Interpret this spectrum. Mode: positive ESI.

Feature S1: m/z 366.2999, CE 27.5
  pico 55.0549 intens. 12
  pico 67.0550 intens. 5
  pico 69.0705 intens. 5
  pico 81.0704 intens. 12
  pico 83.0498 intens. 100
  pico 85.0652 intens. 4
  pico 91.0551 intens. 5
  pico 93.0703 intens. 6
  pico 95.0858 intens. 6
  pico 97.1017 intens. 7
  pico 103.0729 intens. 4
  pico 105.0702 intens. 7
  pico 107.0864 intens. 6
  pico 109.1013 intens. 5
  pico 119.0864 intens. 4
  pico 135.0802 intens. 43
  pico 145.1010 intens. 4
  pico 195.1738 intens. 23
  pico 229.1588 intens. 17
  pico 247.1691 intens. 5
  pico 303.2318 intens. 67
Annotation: Composition C22H40NO3+; not identified further.
Peaks:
  55.0549 = C4H7+
  67.0550 = C5H7+
  69.0705 = C5H9+
  81.0704 = C6H9+
  83.0498 = C5H7O+
  91.0551 = C7H7+
  93.0703 = C7H9+
  95.0858 = C7H11+
  97.1017 = C7H13+
  105.0702 = C8H9+
  107.0864 = C8H11+
  109.1013 = C8H13+
  135.0802 = C9H11O+
  145.1010 = C11H13+
  195.1738 = C13H23O+
  303.2318 = C20H31O2+

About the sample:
Source given for the study: Vernicia fordii
MS platform: Q Exactive
Title: Reference metabolome of Vernicia fordii, several tissues, redundant spectra removed
